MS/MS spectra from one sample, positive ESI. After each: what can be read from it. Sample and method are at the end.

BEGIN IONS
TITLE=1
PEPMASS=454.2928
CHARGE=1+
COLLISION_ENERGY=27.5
55.055 2
57.035 4 C3H5O+
57.071 23 C4H9+
62.061 25 C2H8NO+
67.055 5 C5H7+
69.055 4
69.071 4
71.086 17 C5H11+
81.071 7 C6H9+
83.086 4 C6H11+
85.102 9 C6H13+
95.086 9 C7H11+
97.102 2
98.985 6 H4O4P+
109.102 4 C8H13+
155.011 7 C3H8O5P+
216.064 3
239.237 2
282.279 10 C18H36NO+
313.274 100 C19H37O3+
314.277 7
393.240 5 C19H38O6P+ loss of C2H7NO
END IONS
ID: Fragments are those of a lysophosphatidylethanolamine. Mass fits LPE 16:0, C21H44NO7P, as [M+H]+.

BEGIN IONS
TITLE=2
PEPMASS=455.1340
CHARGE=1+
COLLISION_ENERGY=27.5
65.039 1
67.019 4
81.034 1
91.055 10 C7H7+
109.029 4
119.049 24 C8H7O+
127.039 8 C6H7O3+
147.044 100 C9H7O2+
148.047 3
153.018 2
273.076 5 C15H13O5+
303.050 1
END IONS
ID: Best ion formula, uncertain: C24H23O9+.

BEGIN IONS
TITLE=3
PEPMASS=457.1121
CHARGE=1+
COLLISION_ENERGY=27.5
57.034 9 C3H5O+
69.034 16 C4H5O+
71.050 8 C4H7O+
81.034 26 C5H5O+
88.040 9
98.985 20
99.045 13 C5H7O2+
117.055 12 C5H9O3+
146.060 18
147.044 29
148.048 9
172.087 34 C10H10N3+
198.067 10
216.077 25 C11H10N3O2+
243.088 59 C12H11N4O2+
341.125 10
359.135 46 C17H19N4O5+ loss of H3PO4
396.096 11 C16H19N3O7P+ loss of CH3NO2
414.106 12 C16H21N3O8P+ loss of HNCO
439.101 100 C17H20N4O8P+ loss of H2O
439.236 10
457.112 29 C17H22N4O9P+ (precursor)
END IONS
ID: Formula C17H21N4O9P, ion [M+H]+. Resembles flavin mononucleotide (Cc1cc2nc3c(=O)[nH]c(=O)nc-3n(CC(O)C(O)C(O)COP(=O)(O)O)c2cc1C) but not peak for peak; possibly an isomer.

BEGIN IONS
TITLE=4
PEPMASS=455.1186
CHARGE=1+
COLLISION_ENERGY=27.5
69.034 4
79.019 5 C5H3O+
81.034 10 C5H5O+
85.029 4 C4H5O2+
97.029 5 C5H5O2+
107.013 2
109.029 5 C6H5O2+
123.044 2
125.024 4
127.039 6 C6H7O3+
141.055 11 C7H9O3+
143.034 7 C6H7O4+
153.018 100 C7H5O4+
154.022 3
165.055 3
171.029 10 C7H7O5+
183.065 4
207.066 2
231.066 4 C13H11O4+
255.050 2
297.061 7 C13H13O8+
315.072 3
END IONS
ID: Ion C20H23O12+, likely [M+H]+ of C20H22O12; structure open.
Chance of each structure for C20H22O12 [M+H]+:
44% COc1cc(O)cc(OC2OC(COC(=O)c3cc(O)c(O)c(O)c3)C(O)C(O)C2O)c1
4% COc1cc(OC2OC(COC(=O)c3cc(O)c(O)c(O)c3)C(O)C(O)C2O)ccc1O
52% not listed

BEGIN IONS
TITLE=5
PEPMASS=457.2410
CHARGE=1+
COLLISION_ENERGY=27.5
155.031 1 C5H8NaO4+
203.052 3 C6H12NaO6+
277.177 5 C15H26NaO3+
279.193 1 C15H28NaO3+
295.188 2 C15H28NaO4+
325.032 4
385.187 1
427.231 2 C20H36NaO8+ loss of CH2O
439.225 1
457.241 100 C21H38NaO9+ (precursor)
END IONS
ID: Ion C21H38NaO9+, likely [M+Na]+ of C21H38O9; structure open.

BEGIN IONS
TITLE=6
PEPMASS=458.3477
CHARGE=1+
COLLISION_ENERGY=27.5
67.055 47 C5H7+
79.055 16 C6H7+
81.071 100 C6H9+
83.086 10 C6H11+
91.055 11 C7H7+
93.070 16 C7H9+
95.086 53 C7H11+
107.086 12 C8H11+
109.102 28 C8H13+
121.101 17 C9H13+
123.117 14 C9H15+
127.076 11 C7H11O2+
133.101 14 C10H13+
135.117 11 C10H15+
137.132 10 C10H17+
145.086 10 C7H13O3+
147.117 15 C11H15+
165.127 10 C11H17O+
229.195 25 C17H25+
247.206 22 C17H27O+
265.216 33 C17H29O2+
279.232 14 C18H31O2+
END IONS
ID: Ion C25H48NO6+, likely [M+NH4]+ of C25H44O6; structure open.

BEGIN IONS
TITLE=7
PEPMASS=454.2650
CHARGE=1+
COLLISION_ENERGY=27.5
55.055 8 C4H7+
57.034 26 C3H5O+
61.029 12 C2H5O2+
69.034 34 C4H5O+
69.071 18 C5H9+
71.050 8 C4H7O+
73.029 49 C3H5O2+
81.034 8 C5H5O+
83.086 9 C6H11+
85.029 100 C4H5O2+
97.029 50 C5H5O2+
109.029 8 C6H5O2+
115.039 29 C5H7O3+
125.133 6 C9H17+
127.039 27 C6H7O3+
133.050 12 C5H9O4+
145.050 40 C6H9O4+
147.044 14 C9H7O2+
163.040 8 C9H7O3+
163.060 27 C6H11O5+
369.187 6
411.199 25
END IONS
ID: Ion C20H40NO10+, likely [M+NH4]+ of C20H36O10; structure open. Likely class: Fatty Acyls.

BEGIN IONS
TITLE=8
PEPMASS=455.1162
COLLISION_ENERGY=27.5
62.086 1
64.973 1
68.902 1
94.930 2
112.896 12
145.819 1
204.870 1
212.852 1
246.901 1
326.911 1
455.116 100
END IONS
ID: Unknown.

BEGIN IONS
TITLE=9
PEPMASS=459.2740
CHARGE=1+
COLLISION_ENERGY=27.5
55.055 27 C4H7+
67.055 33 C5H7+
79.055 34 C6H7+
81.034 100 C5H5O+
81.071 27 C6H9+
83.086 25 C6H11+
91.055 35 C7H7+
93.070 21 C7H9+
95.050 32 C6H7O+
97.102 15 C7H13+
105.070 27 C8H9+
107.050 20 C7H7O+
119.086 17 C9H11+
129.070 19 C10H9+
131.086 17 C10H11+
145.065 30 C10H9O+
193.122 58 C12H17O2+
273.148 22 C17H21O3+
349.217 18 C24H29O2+
367.227 47 C24H31O3+ loss of C3H8O3
385.237 33 C24H33O4+ loss of C3H6O2
459.274 82 C27H39O6+ (precursor)
END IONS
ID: Ion formula C27H39O6+; adduct and structure open.

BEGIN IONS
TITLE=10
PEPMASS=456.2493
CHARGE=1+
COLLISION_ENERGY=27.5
72.082 11 C4H10N+
84.081 1
91.055 7 C7H7+
112.112 3
113.071 3
119.049 21 C8H7O+
121.065 1
129.139 2
147.044 100 C9H7O2+
148.047 2
155.118 18 C8H15N2O+
172.145 8 C8H18N3O+
204.102 35 C12H14NO2+
205.105 1
218.118 4
275.175 3
292.202 7 C16H26N3O2+
318.182 6 C17H24N3O3+
438.239 45 C25H32N3O4+ loss of H2O
439.242 4
456.250 16 C25H34N3O5+ (precursor)
END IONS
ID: Ion C25H34N3O5+, likely [M+H]+ of C25H33N3O5; structure open.

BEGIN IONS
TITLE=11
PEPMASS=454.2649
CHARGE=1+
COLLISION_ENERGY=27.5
55.055 22 C4H7+
57.034 43 C3H5O+
57.071 15 C4H9+
61.029 15 C2H5O2+
69.034 54 C4H5O+
69.071 94 C5H9+
73.029 77 C3H5O2+
83.086 35 C6H11+
85.029 100 C4H5O2+
97.029 71 C5H5O2+
100.113 13
109.029 10 C6H5O2+
115.039 57 C5H7O3+
125.133 15 C9H17+
127.039 31 C6H7O3+
133.050 24 C5H9O4+
145.050 37 C6H9O4+
147.044 13 C9H7O2+
153.018 24 C7H5O4+
163.061 18 C6H11O5+
182.154 11 C11H20NO+
303.049 19
END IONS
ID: Ion C20H40NO10+, likely [M+NH4]+ of C20H36O10; structure open. Likely class: Fatty Acyls.

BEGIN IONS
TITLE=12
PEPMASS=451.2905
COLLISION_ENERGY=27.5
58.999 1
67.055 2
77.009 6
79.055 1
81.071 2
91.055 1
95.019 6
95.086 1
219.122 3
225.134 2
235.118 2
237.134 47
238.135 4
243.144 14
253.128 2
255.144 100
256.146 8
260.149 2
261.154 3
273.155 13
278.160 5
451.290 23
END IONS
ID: No confident match or formula.

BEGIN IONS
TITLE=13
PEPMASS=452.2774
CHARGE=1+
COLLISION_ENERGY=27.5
55.055 17 C4H7+
57.034 10 C3H5O+
57.071 6 C4H9+
67.055 14 C5H7+
69.071 22 C5H9+
71.086 3
79.055 6 C6H7+
81.071 14 C6H9+
83.086 14 C6H11+
93.071 8 C7H9+
95.086 10 C7H11+
97.065 3
97.102 8 C7H13+
107.086 4 C8H11+
109.102 4
111.117 3
121.102 7 C9H13+
135.117 5 C10H15+
149.133 2
280.263 3
311.258 100 C19H35O3+
312.262 7
END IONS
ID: Level 3: LPE 16:1 | C21H42NO7P | [M+H]+.

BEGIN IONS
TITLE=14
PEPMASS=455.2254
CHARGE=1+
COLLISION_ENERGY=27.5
293.172 100 C15H26NaO4+
294.175 5
455.225 68 C21H36NaO9+ (precursor)
END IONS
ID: Ion C21H36NaO9+, likely [M+Na]+ of C21H36O9; structure open.
Chance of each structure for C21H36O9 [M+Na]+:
16% Glucosyl (2E,6E,10x)-10,11-dihydroxy-2,6-farnesadienoate, CC(=CC(=O)OC1OC(CO)C(O)C(O)C1O)CCC=C(C)CCC(O)C(C)(C)O
84% not listed

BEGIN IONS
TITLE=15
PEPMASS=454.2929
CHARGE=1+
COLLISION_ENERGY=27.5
55.055 4 C4H7+
57.034 4 C3H5O+
57.071 21 C4H9+
62.061 25 C2H8NO+
67.055 7 C5H7+
69.071 6 C5H9+
71.086 12 C5H11+
81.071 9 C6H9+
83.086 6 C6H11+
85.102 7 C6H13+
95.086 13 C7H11+
98.985 6 H4O4P+
109.102 7 C8H13+
120.967 3
155.010 8 C3H8O5P+
181.065 4 C13H9O+
225.091 3
256.263 5
282.279 13 C18H36NO+
313.274 100 C19H37O3+
314.277 8
393.240 3
END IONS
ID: Level 3: LPE 16:0 | C21H44NO7P | [M+H]+.

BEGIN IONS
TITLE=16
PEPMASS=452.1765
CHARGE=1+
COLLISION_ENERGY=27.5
57.034 28 C3H5O+
69.034 97 C4H5O+
73.029 23 C3H5O2+
85.029 83 C4H5O2+
87.045 66 C4H7O2+
97.029 78 C5H5O2+
109.029 56 C6H5O2+
115.039 87 C5H7O3+
121.065 10 C8H9O+
127.039 13 C6H7O3+
133.029 24 C8H5O2+
133.050 100 C5H9O4+
141.055 50 C7H9O3+
145.049 12 C6H9O4+
150.076 17 C5H12NO4+
165.055 30 C9H9O3+
177.055 16 C10H9O3+
201.022 32
207.066 10 C11H11O4+
219.066 18 C12H11O4+
237.075 18
290.068 10
END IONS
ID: Ion formula C18H30NO12+; adduct and structure open.

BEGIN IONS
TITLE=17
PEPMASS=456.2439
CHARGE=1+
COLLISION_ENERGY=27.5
57.034 22 C3H5O+
59.050 6 C3H7O+
69.034 78 C4H5O+
69.071 29
85.029 66 C4H5O2+
87.045 55 C4H7O2+
91.055 9 C7H7+
97.029 72 C5H5O2+
109.102 11 C8H13+
115.039 87 C5H7O3+
119.049 22 C8H7O+
120.052 6
127.039 8 C6H7O3+
127.112 8 C8H15O+
133.050 100 C5H9O4+
145.049 12 C6H9O4+
147.044 64 C9H7O2+
148.048 47
150.076 7 C5H12NO4+
289.165 10 C14H25O6+
293.172 28
294.176 68
END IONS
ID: Ion C19H38NO11+, likely [M+NH4]+ of C19H34O11; structure open.

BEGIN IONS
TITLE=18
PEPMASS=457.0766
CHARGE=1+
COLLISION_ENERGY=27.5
68.998 5 C3HO2+
79.019 6 C5H3O+
125.024 4
127.039 13 C6H7O3+
139.039 5 C7H7O3+
143.034 8 C6H7O4+
151.039 2
153.018 100 C7H5O4+
154.022 3
171.044 4
175.039 3
179.034 15 C9H7O4+
199.039 6 C12H7O3+
201.054 3
203.034 4 C11H7O4+
213.055 3
217.050 2
245.045 5 C13H9O5+
287.055 31 C15H11O6+
303.050 8 C15H11O7+
305.066 7 C15H13O7+
331.045 8 C16H11O8+
END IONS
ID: Ion formula C22H17O11+; adduct and structure open.

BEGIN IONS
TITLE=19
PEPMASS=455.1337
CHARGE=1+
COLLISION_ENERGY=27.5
67.019 3
81.034 1
91.055 10 C7H7+
109.029 4
119.049 21 C8H7O+
127.039 7 C6H7O3+
147.044 100 C9H7O2+
148.048 3
273.076 5 C15H13O5+
END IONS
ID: Best ion formula, uncertain: C24H23O9+.

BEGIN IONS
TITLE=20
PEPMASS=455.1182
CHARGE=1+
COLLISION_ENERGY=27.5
70.066 6
70.085 4
79.018 6 C5H3O+
81.034 5 C5H5O+
85.029 5 C4H5O2+
97.029 5 C5H5O2+
103.039 2
109.029 4 C6H5O2+
115.055 3
127.039 5 C6H7O3+
143.034 7 C6H7O4+
153.018 100 C7H5O4+
154.022 4
171.029 8 C7H7O5+
171.043 2
203.070 4
207.065 3
231.065 11 C13H11O4+
249.076 3
255.050 3
297.060 6
315.071 3
END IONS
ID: Ion C20H23O12+, likely [M+H]+ of C20H22O12; structure open. Likely class: Organooxygen compounds.
Chance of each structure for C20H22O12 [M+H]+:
44% COc1cc(O)cc(OC2OC(COC(=O)c3cc(O)c(O)c(O)c3)C(O)C(O)C2O)c1
4% COc1cc(OC2OC(COC(=O)c3cc(O)c(O)c(O)c3)C(O)C(O)C2O)ccc1O
52% not listed

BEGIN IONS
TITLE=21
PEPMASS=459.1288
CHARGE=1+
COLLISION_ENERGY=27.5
145.065 6 C10H9O+
147.044 7 C9H7O2+
165.019 25 C8H5O4+
167.034 6 C8H7O4+
183.029 6 C8H7O5+
293.081 6 C18H13O4+
297.076 5 C17H13O5+
307.097 6 C19H15O4+
309.076 100 C18H13O5+
310.080 7
321.076 10 C19H13O5+
335.091 19 C20H15O5+
339.087 66 C19H15O6+
340.090 5
349.107 16 C21H17O5+
363.086 37 C21H15O6+ loss of C2H8O4
375.085 10
387.085 9
393.097 17 C22H17O7+ loss of CH6O3
405.097 21 C23H17O7+ loss of 3 H2O
423.107 21 C23H19O8+ loss of 2 H2O
441.117 11 C23H21O9+ loss of H2O
END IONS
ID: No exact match. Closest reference: Eriodictyol-7-O-glucoside, O=C1CC(c2ccc(O)c(O)c2)Oc2cc(OC3OC(CO)C(O)C(O)C3O)cc(O)c21 ([M+H-H2O]+ 433.1129), shifted by +26.0157 (+C2H2). That gives C23H23O10+. Probably C2H2 more (two carbons and a double bond); the site is not known.

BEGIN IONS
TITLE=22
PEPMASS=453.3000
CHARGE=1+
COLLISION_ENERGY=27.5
79.055 17 C6H7+
81.071 19 C6H9+
89.060 22
91.055 17 C7H7+
93.071 24 C7H9+
95.086 34 C7H11+
105.070 20 C8H9+
107.086 19 C8H11+
109.065 61 C7H9O+
119.086 18 C9H11+
133.101 16 C10H13+
137.096 25 C9H13O+
145.101 20 C11H13+
157.101 27 C12H13+
163.112 16 C11H15O+
181.122 28 C11H17O2+
259.169 19 C17H23O2+
271.169 37 C18H23O2+
317.210 16
395.258 42 C26H35O3+ loss of C3H6O
435.287 26
453.299 100 C29H41O4+ (precursor)
END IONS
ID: Ion formula C29H41O4+; adduct and structure open.

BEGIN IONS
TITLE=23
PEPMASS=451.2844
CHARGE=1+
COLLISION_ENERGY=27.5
81.071 38 C6H9+
91.055 36 C7H7+
93.070 37 C7H9+
105.070 56 C8H9+
109.065 69 C7H9O+
119.086 55 C9H11+
123.081 49 C8H11O+
131.086 58 C10H11+
133.102 35 C10H13+
135.081 32 C9H11O+
143.086 47 C11H11+
145.101 42 C11H13+
147.081 53 C10H11O+
151.076 54 C9H11O2+
157.101 54 C12H13+
165.091 47 C10H13O2+
173.097 33 C12H13O+
175.112 78 C12H15O+
189.127 32 C13H17O+
217.123 76 C14H17O2+
221.153 82 C14H21O2+
451.284 100 C29H39O4+ (precursor)
END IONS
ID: Best ion formula, uncertain: C29H39O4+.

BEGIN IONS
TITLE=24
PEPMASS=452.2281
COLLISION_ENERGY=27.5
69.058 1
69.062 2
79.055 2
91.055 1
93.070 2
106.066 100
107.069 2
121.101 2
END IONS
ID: Unknown.

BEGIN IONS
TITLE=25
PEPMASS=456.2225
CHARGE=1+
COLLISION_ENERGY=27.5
69.034 14 C4H5O+
71.905 13
79.055 23 C6H7+
81.034 18 C5H5O+
91.055 44 C7H7+
93.071 100 C7H9+
95.050 13 C6H7O+
95.086 13 C7H11+
97.028 14 C5H5O2+
100.113 18
105.070 16 C8H9+
107.086 17 C8H11+
119.086 29 C9H11+
121.101 70 C9H13+
123.044 22 C7H7O2+
147.044 44 C9H7O2+
149.096 24 C10H13O+
153.018 28 C7H5O4+
163.075 22 C10H11O2+
167.107 13 C10H15O2+
241.285 12
304.108 18
END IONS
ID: Ion C22H34NO9+, likely [M+NH4]+ of C22H30O9; structure open.

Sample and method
Source given for the study: Persicaria chinensis
Instrument: Q Exactive
Data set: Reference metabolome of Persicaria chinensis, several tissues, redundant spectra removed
